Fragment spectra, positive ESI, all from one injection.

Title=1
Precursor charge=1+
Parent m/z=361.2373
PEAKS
(361.237 100) [C22H33O4+ (precursor)]
(343.227 20) [C22H31O3+ loss of H2O]
(325.216 25) [C22H29O2+ loss of 2 H2O]
(315.232 10) [C21H31O2+ loss of CH2O2]
(298.192 15) [C20H26O2+•]
(297.221 36) [C21H29O+ loss of CH2O2 + H2O]
(283.169 26) [C19H23O2+ loss of C3H10O2]
(279.210 10) [C21H27+ loss of CH6O4]
(269.190 43) [C19H25O+ loss of C3H8O3]
(251.179 16) [C19H23+]
(237.164 17)
(159.117 11) [C12H15+]
(147.117 14) [C11H15+]
(145.101 11) [C11H13+]
(133.101 12) [C10H13+]
(121.101 16)
(107.086 12) [C8H11+]
(60.045 30)
$$$$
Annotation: Composition C22H33O4+; not identified further. Likely class: Steroids and steroid derivatives. RT 3.7 min.

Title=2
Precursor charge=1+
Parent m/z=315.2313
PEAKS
(315.231 100) [C21H31O2+ (precursor)]
(297.220 18) [C21H29O+ loss of H2O]
(279.210 14) [C21H27+ loss of 2 H2O]
(193.122 12) [C12H17O2+]
(161.133 13) [C12H17+]
(159.117 14) [C12H15+]
(149.133 11) [C11H17+]
(147.117 15) [C11H15+]
(145.101 15) [C11H13+]
(135.117 14) [C10H15+]
(133.101 14) [C10H13+]
(121.101 14)
(119.086 12) [C9H11+]
(107.086 20) [C8H11+]
(105.070 12) [C8H9+]
(95.086 16) [C7H11+]
(93.070 14) [C7H9+]
(81.070 22) [C6H9+]
$$$$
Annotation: Composition C21H31O2+; not identified further. Likely class: Steroids and steroid derivatives. RT 3.7 min.

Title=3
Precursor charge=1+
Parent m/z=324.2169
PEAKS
(289.179 55) [C18H25O3+ loss of H2O + NH3]
(261.185 60) [C17H25O2+ loss of CH5NO2]
(261.148 100) [C16H21O3+ loss of C2H9NO]
(259.169 44) [C17H23O2+ loss of CH7NO2]
(243.174 54) [C17H23O+ loss of CH7NO3]
(191.106 34) [C12H15O2+]
(159.117 37) [C12H15+]
(151.075 44) [C9H11O2+]
(147.081 34) [C10H11O+]
(145.101 49) [C11H13+]
(135.080 35) [C9H11O+]
(121.101 44)
(109.101 45) [C8H13+]
(107.086 43) [C8H11+]
(99.080 49) [C6H11O+]
(95.086 50) [C7H11+]
(93.070 48) [C7H9+]
(81.070 59) [C6H9+]
$$$$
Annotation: Composition C18H30NO4+; not identified further. RT 3.7 min.

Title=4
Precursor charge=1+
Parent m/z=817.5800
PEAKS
(374.277 13)
(373.274 52) [C24H37O3+]
(356.266 23)
(355.264 100) [C24H35O2+]
(337.253 9) [C24H33O+]
(313.216 6) [C21H29O2+]
(301.215 4) [C20H29O2+]
(213.164 6) [C16H21+]
(199.149 5) [C15H19+]
(185.132 5) [C14H17+]
(161.133 11) [C12H17+]
(159.117 11) [C12H15+]
(147.117 6) [C11H15+]
(145.101 5) [C11H13+]
(135.117 4) [C10H15+]
(133.101 4) [C10H13+]
(105.070 5) [C8H9+]
(81.070 8) [C6H9+]
$$$$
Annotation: Composition C48H81O10+; not identified further. Likely class: Steroids and steroid derivatives. RT 3.7 min.
Candidates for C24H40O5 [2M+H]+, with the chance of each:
- 30% cholic acid, CC(CCC(=O)O)C1CCC2C3C(O)CC4CC(O)CCC4(C)C3CC(O)C12C
- 70% none of these

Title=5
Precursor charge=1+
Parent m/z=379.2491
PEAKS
(361.237 52) [C22H33O4+ loss of H2O]
(343.227 44) [C22H31O3+ loss of 2 H2O]
(326.219 23)
(325.216 79) [C22H29O2+ loss of 3 H2O]
(315.231 35) [C21H31O2+ loss of CH2O2 + H2O]
(298.224 24)
(297.221 100) [C21H29O+ loss of CH6O4]
(279.210 27) [C21H27+]
(269.190 41) [C19H25O+]
(251.180 38) [C19H23+]
(159.117 25) [C12H15+]
(157.101 25) [C12H13+]
(147.117 26) [C11H15+]
(135.117 23) [C10H15+]
(133.101 22) [C10H13+]
(121.101 21)
(95.086 19) [C7H11+]
(81.070 20) [C6H9+]
$$$$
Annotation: Likely formula C22H34O5 ([M+H]+, ion C22H35O5+). Likely class: Steroids and steroid derivatives. RT 3.7 min.

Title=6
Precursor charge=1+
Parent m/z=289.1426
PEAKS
(289.143 39) [C17H21O4+ (precursor)]
(243.138 11) [C16H19O2+ loss of CH2O2]
(187.076 10) [C12H11O2+]
(173.060 14) [C11H9O2+]
(162.063 11)
(161.060 100) [C10H9O2+]
$$$$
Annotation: Likely formula C17H20O4 ([M+H]+, ion C17H21O4+). Likely class: Prenol lipids. RT 3.8 min.
Candidates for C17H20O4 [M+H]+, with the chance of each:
- 44% CC1(C(=O)O)CCCC2(C)c3ccc(O)cc3C(=O)CC12
- 56% none of these

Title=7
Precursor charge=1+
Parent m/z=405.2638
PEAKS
(405.264 100) [C24H37O5+ (precursor)]
(387.253 30) [C24H35O4+ loss of H2O]
(370.246 15)
(369.242 50) [C24H33O3+ loss of 2 H2O]
(352.235 13)
(351.232 43) [C24H31O2+ loss of 3 H2O]
(341.248 11) [C23H33O2+ loss of CH2O2 + H2O]
(333.221 18) [C24H29O+ loss of H8O4]
(173.096 14) [C12H13O+]
(159.117 12) [C12H15+]
(157.101 11) [C12H13+]
(145.101 12) [C11H13+]
(135.117 10) [C10H15+]
(133.101 10) [C10H13+]
(121.101 10)
(107.086 14) [C8H11+]
(95.086 16) [C7H11+]
(81.070 12) [C6H9+]
$$$$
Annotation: Level 3: related to the [M+H]+ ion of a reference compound, CC(CCC(=O)O)C1CCC2C3C(=O)C(O)C4CC(O)CCC4(C)C3CCC12C, with -H2 (-2.0157 Da). (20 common, 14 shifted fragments) Formula C24H36O5, [M+H]+. The scaffold is a hypothesis. RT 3.8 min.

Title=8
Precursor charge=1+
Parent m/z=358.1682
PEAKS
(342.145 6)
(341.142 29) [C17H25O5S+ loss of NH3]
(323.131 8) [C17H23O4S+ loss of H2O + NH3]
(262.152 19)
(261.148 100) [C16H21O3+ loss of CH7NO2S]
(244.141 13)
(243.138 71) [C16H19O2+]
(227.074 20) [C11H15O3S+]
(215.143 6) [C15H19O+]
(199.112 4) [C14H15O+]
(99.044 8) [C5H7O2+]
$$$$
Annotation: Likely formula C17H24O5S ([M+NH4]+, ion C17H28NO5S+). RT 3.8 min.

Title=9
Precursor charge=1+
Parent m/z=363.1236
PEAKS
(363.124 100) [C17H24NaO5S+ (precursor)]
(329.174 2)
(284.134 4)
(283.168 7) [C17H24NaO2+ loss of SO3]
(283.130 19) [C16H20NaO3+ loss of CH4O2S]
(262.151 2)
(261.148 8) [C16H21O3+]
(244.141 1)
(243.138 5)
(237.164 2)
(215.143 2) [C15H19O+]
(133.101 1) [C10H13+]
(102.982 2) [CH4NaO2S+]
(99.044 2) [C5H7O2+]
$$$$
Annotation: Likely formula C17H24O5S ([M+Na]+, ion C17H24NaO5S+). This ion alone may not settle the call. RT 3.8 min.

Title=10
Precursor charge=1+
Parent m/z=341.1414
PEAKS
(341.142 12) [C17H25O5S+ (precursor)]
(262.152 19)
(261.148 99) [C16H21O3+ loss of CH4O2S]
(244.141 20)
(243.138 100) [C16H19O2+ loss of CH6O3S]
(227.074 27) [C11H15O3S+]
(215.143 11) [C15H19O+]
(199.112 12) [C14H15O+]
(148.088 7)
(133.101 5) [C10H13+]
(99.044 14) [C5H7O2+]
$$$$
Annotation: Composition C17H25O5S+; not identified further. This ion alone may not settle the call. RT 3.8 min.

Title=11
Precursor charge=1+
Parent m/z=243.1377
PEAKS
(243.138 80) [C16H19O2+ (precursor)]
(225.128 7) [C16H17O+ loss of H2O]
(215.143 11) [C15H19O+ loss of CO]
(203.102 10)
(201.127 8) [C14H17O+ loss of C2H2O]
(200.115 18)
(199.112 100) [C14H15O+ loss of C2H4O]
(197.132 7) [C15H17+ loss of CH2O2]
(186.104 15) [C13H14O+•]
(173.133 8) [C13H17+ loss of C3H2O2]
(173.096 6) [C12H13O+ loss of C4H6O]
(163.076 5) [C10H11O2+ loss of C6H8]
(123.080 6) [C8H11O+]
(121.065 6) [C8H9O+]
(95.086 6) [C7H11+]
(93.070 7) [C7H9+]
(81.070 8) [C6H9+]
(56.965 7)
$$$$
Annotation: Composition C16H19O2+; not identified further. RT 3.8 min.

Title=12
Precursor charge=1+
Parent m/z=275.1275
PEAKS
(275.128 100) [C16H19O4+ (precursor)]
(257.117 4) [C16H17O3+ loss of H2O]
(229.195 6)
(179.070 10) [C10H11O3+ loss of C6H8O]
(173.133 2) [C13H17+]
(167.107 2) [C10H15O2+]
(162.068 5) [C10H10O2+•]
(161.060 4) [C10H9O2+]
(151.075 9) [C9H11O2+]
(139.112 2) [C9H15O+]
(133.065 11) [C9H9O+]
(121.101 10)
(109.101 3) [C8H13+]
(107.086 5) [C8H11+]
(105.070 3) [C8H9+]
(95.086 14) [C7H11+]
(81.070 3) [C6H9+]
(69.070 2) [C5H9+]
$$$$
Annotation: Composition C16H19O4+; not identified further. RT 3.8 min.

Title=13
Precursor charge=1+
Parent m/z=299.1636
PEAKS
(299.164 90) [C19H23O3+ (precursor)]
(253.194 25)
(253.159 45) [C18H21O+ loss of CH2O2]
(252.183 38)
(211.149 26) [C16H19+ loss of C3H4O3]
(210.136 47)
(209.133 20) [C16H17+ loss of C3H6O3]
(171.117 48) [C13H15+]
(157.101 12) [C12H13+]
(156.089 15)
(155.086 100) [C12H11+]
(147.117 15) [C11H15+]
(145.101 28) [C11H13+]
(131.086 53) [C10H11+]
(109.101 23) [C8H13+]
(107.086 17) [C8H11+]
(95.086 15) [C7H11+]
(81.070 12) [C6H9+]
$$$$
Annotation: Composition C19H23O3+; not identified further. RT 3.8 min.
Candidates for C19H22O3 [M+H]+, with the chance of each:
- 7% CC(=O)c1ccc2c(c1)C1C(=O)OCC3(C)CCCC2(C)C13
- 4% CC(C)c1ccc2c(c1)C(=O)CC1C3(C)CCCC21OC3=O
- 89% none of these

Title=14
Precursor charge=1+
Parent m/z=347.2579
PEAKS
(330.250 29)
(329.247 99) [C22H33O2+ loss of H2O]
(312.239 24)
(311.236 80) [C22H31O+ loss of 2 H2O]
(273.221 30) [C19H29O+ loss of C3H6O2]
(271.205 26) [C19H27O+ loss of C3H8O2]
(256.214 23)
(255.211 100) [C19H27+ loss of C3H8O3]
(253.195 47) [C19H25+ loss of C3H10O3]
(217.159 26) [C15H21O+]
(175.148 29) [C13H19+]
(161.133 43) [C12H17+]
(149.133 32) [C11H17+]
(147.117 39) [C11H15+]
(135.117 26) [C10H15+]
(121.101 36)
(107.086 25) [C8H11+]
(81.070 28) [C6H9+]
$$$$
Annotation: Composition C22H35O3+; not identified further. Likely class: Steroids and steroid derivatives. RT 3.9 min.
Candidates, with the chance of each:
- 13% CC1C(=O)OC2CC3C4CCC5CC(O)CCC5(C)C4CCC3(C)C21 as [M+H]+
- 6% Dinordeoxycholic acid, CC(C(=O)O)C1CCC2C3CCC4CC(O)CCC4(C)C3CC(O)C12C as [M+H-H2O]+
- 4% Bis-nor-chenodeoxycholic-acid, CC(C(=O)O)C1CCC2C3C(O)CC4CC(O)CCC4(C)C3CCC12C as [M+H-H2O]+
- 77% none of these

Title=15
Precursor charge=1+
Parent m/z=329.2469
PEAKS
(329.247 74) [C22H33O2+ (precursor)]
(311.236 48) [C22H31O+ loss of H2O]
(271.205 25) [C19H27O+ loss of C3H6O]
(255.211 100) [C19H27+ loss of C3H6O2]
(253.195 49) [C19H25+ loss of C3H8O2]
(175.148 36) [C13H19+]
(161.133 50) [C12H17+]
(159.117 27) [C12H15+]
(147.117 50) [C11H15+]
(145.101 26) [C11H13+]
(135.117 30) [C10H15+]
(133.101 26) [C10H13+]
(121.101 37)
(109.101 26) [C8H13+]
(107.086 31) [C8H11+]
(95.086 26) [C7H11+]
(93.070 23) [C7H9+]
(81.070 53) [C6H9+]
$$$$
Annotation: Composition C22H33O2+; not identified further. Likely class: Steroids and steroid derivatives. Possibly an in-source product of scan 14. RT 3.9 min.

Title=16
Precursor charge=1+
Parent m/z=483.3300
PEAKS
(430.303 33)
(429.300 100) [C27H41O4+ loss of 3 H2O]
(428.298 16)
(413.305 18)
(412.292 38)
(411.289 81) [C27H39O3+ loss of H8O4]
(393.278 17) [C27H37O2+ loss of H10O5]
(337.253 15) [C24H33O+]
(253.195 16) [C19H25+]
(174.095 17)
(159.117 23) [C12H15+]
(147.117 14) [C11H15+]
(145.101 19) [C11H13+]
(121.101 16)
(107.085 17) [C8H11+]
(95.086 26) [C7H11+]
(81.070 19) [C6H9+]
(75.027 54)
$$$$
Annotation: Likely formula C27H46O7 ([M+H]+, ion C27H47O7+). Likely class: Steroids and steroid derivatives. RT 3.9 min.

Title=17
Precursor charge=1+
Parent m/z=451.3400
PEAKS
(415.320 81) [C27H43O3+ loss of 2 H2O]
(414.302 61)
(397.310 93) [C27H41O2+ loss of 3 H2O]
(379.300 88) [C27H39O+ loss of H8O4]
(251.180 48)
(161.133 59) [C12H17+]
(159.117 57) [C12H15+]
(147.117 50) [C11H15+]
(145.101 49) [C11H13+]
(135.117 49) [C10H15+]
(125.096 54) [C8H13O+]
(121.101 51)
(119.086 52) [C9H11+]
(109.101 89) [C8H13+]
(107.086 55) [C8H11+]
(95.086 85) [C7H11+]
(85.065 73) [C5H9O+]
(81.070 100) [C6H9+]
$$$$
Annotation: Composition C27H47O5+; not identified further. Likely class: Steroids and steroid derivatives. RT 3.9 min.

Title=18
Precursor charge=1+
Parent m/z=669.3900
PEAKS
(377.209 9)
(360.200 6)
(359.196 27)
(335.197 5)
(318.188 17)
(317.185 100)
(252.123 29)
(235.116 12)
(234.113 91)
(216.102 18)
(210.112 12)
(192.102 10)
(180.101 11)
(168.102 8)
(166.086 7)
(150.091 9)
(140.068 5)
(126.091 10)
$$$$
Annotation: Unassigned. RT 3.9 min.

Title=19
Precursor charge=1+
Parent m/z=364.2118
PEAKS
(346.171 12)
(330.178 9)
(329.174 40) [C20H25O4+ loss of H2O + NH3]
(284.172 22)
(283.169 100) [C19H23O2+ loss of CH7NO3]
(238.167 6)
(237.164 28) [C18H21+]
(227.107 8)
(218.090 6)
(217.086 4) [C13H13O3+]
(203.107 4) [C13H15O2+]
$$$$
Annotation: Likely formula C20H26O5 ([M+NH4]+, ion C20H30NO5+). Likely class: Prenol lipids. RT 4.0 min.
Candidates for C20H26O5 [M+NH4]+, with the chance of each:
- 8% CC(C(=O)O)c1ccc2c(c1)C(O)CC1C(C)(C(=O)O)CCCC21C (in silico)
- 5% CC(CO)c1ccc2c(c1)C(=O)CC1C(C)(C(=O)O)CCC(O)C21C
- 87% none of these

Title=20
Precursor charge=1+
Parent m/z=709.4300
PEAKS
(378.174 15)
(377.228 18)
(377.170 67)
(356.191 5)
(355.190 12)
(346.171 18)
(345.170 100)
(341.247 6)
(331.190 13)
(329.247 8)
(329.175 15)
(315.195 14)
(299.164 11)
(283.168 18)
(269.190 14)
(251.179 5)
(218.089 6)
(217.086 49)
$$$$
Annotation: Unassigned. RT 4.0 min.

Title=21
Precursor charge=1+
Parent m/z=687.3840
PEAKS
(356.191 24)
(355.244 8)
(355.188 100)
(338.180 12)
(337.177 45) [C20H26NaO3+]
$$$$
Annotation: Composition C40H56NaO8+; not identified further. RT 4.0 min.

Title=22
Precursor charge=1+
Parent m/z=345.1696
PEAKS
(345.170 49) [C20H25O5+ (precursor)]
(299.163 14) [C19H23O3+ loss of CH2O2]
(283.169 5) [C19H23O2+ loss of CH2O3]
(253.158 8) [C18H21O+ loss of C2H4O4]
(243.101 7) [C15H15O3+]
(229.086 7) [C14H13O3+]
(218.089 14)
(217.086 100) [C13H13O3+]
(177.055 7) [C10H9O3+]
(157.101 6) [C12H13+]
$$$$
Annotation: Likely formula C20H24O5 ([M+H]+, ion C20H25O5+). Likely class: Prenol lipids. RT 4.0 min.
Candidates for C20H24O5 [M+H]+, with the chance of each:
- 19% CC(C(=O)O)c1ccc2c(c1)C(=O)CC1C(C)(C(=O)O)CCCC21C (in silico)
- 5% CC1(C(=O)O)CCCC2(C)C3=C(CCC12)C(=O)C1=C(CC3)C(=O)OC1
- 76% none of these

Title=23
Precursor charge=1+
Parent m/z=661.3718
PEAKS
(332.194 19)
(331.190 100) [C20H27O4+]
(314.183 7)
(313.179 41) [C20H25O3+]
(285.148 8) [C18H21O3+]
(267.174 8) [C19H23O+]
(203.107 14) [C13H15O2+]
(159.081 11) [C11H11O+]
$$$$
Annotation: Composition C40H53O8+; not identified further. RT 4.0 min.

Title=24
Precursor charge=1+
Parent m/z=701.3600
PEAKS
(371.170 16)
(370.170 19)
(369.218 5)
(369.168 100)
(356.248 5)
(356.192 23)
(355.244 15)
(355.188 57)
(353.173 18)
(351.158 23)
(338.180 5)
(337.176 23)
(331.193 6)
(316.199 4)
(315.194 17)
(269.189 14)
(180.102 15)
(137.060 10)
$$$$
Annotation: Unassigned. RT 4.0 min.

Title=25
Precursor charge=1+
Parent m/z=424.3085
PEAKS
(424.307 13) [C24H42NO5+ (precursor)]
(389.269 14)
(372.262 26)
(371.258 84) [C24H35O3+ loss of 2 H2O + NH3]
(354.251 29)
(353.248 100) [C24H33O2+ loss of H9NO3]
(336.240 12)
(335.237 46) [C24H31O+ loss of H11NO4]
(325.253 13)
(229.159 12)
(211.148 12) [C16H19+]
(159.117 13) [C12H15+]
(157.101 11) [C12H13+]
(145.101 10) [C11H13+]
(133.101 11) [C10H13+]
(121.101 10)
(95.085 15) [C7H11+]
(81.070 14) [C6H9+]
$$$$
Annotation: [M+NH4]+ of C24H38O5. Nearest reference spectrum 3-Dehydrocholic acid, CC(CCC(=O)O)C1CCC2C3C(O)CC4CC(=O)CCC4(C)C3CC(O)C12C; the fit is partial, so an isomer is as likely. (Lipids and lipid-like molecules > Steroids and steroid derivatives). RT 4.0 min.

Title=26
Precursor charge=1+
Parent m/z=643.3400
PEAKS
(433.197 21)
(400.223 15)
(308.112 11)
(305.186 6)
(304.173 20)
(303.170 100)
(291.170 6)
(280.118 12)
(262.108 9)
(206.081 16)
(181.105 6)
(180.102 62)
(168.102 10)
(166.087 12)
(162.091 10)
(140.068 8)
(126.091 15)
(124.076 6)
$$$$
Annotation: Unassigned. RT 4.0 min.

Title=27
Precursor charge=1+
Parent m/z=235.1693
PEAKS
(235.169 56) [C15H23O2+ (precursor)]
(218.162 16)
(217.159 100) [C15H21O+ loss of H2O]
(194.077 6)
(179.107 6) [C11H15O2+ loss of C4H8]
(121.101 5)
(95.086 4) [C7H11+]
(57.070 4) [C4H9+]
$$$$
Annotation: Composition C15H23O2+; not identified further. RT 4.0 min.

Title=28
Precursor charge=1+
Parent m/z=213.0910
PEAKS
(213.091 100) [C14H13O2+ (precursor)]
(195.081 4) [C14H11O+ loss of H2O]
(167.086 7) [C13H11+ loss of CH2O2]
(149.132 5)
(136.047 8)
(135.044 95) [C8H7O2+ loss of C6H6]
(121.029 6) [C7H5O2+ loss of C7H8]
(107.049 33) [C7H7O+]
(103.054 6) [C8H7+]
(93.070 6) [C7H9+]
(91.054 11) [C7H7+]
(83.086 4)
(81.070 8) [C6H9+]
(79.054 4) [C6H7+]
(67.055 6) [C5H7+]
$$$$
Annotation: Composition C14H13O2+; not identified further. RT 4.0 min.

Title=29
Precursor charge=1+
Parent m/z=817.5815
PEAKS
(391.284 11) [C24H39O4+]
(374.277 12)
(373.274 52) [C24H37O3+]
(356.267 25)
(355.263 100) [C24H35O2+]
(337.252 14) [C24H33O+]
(319.242 5) [C24H31+]
(213.164 5) [C16H21+]
(199.148 5) [C15H19+]
(173.132 6) [C13H17+]
(161.133 7) [C12H17+]
(159.117 16) [C12H15+]
(147.117 7) [C11H15+]
(145.101 6) [C11H13+]
(133.101 5) [C10H13+]
(121.101 4)
(105.070 5) [C8H9+]
(81.070 4) [C6H9+]
$$$$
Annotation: Composition C48H81O10+; not identified further. Likely class: Steroids and steroid derivatives. RT 4.1 min.
Candidates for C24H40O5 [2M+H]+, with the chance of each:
- 30% Muricholic acid, CC(CCC(=O)O)C1CCC2C3C(O)C(O)C4CC(O)CCC4(C)C3CCC12C
- 70% none of these

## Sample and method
Organism: Rattus norvegicus
Acquired on: Q Exactive
Study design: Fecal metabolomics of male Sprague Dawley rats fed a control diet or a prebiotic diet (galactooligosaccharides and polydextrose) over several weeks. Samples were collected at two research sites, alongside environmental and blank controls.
Material: feces
Project: ONR RatStudy
Tags: Sleep Deprivation
MassIVE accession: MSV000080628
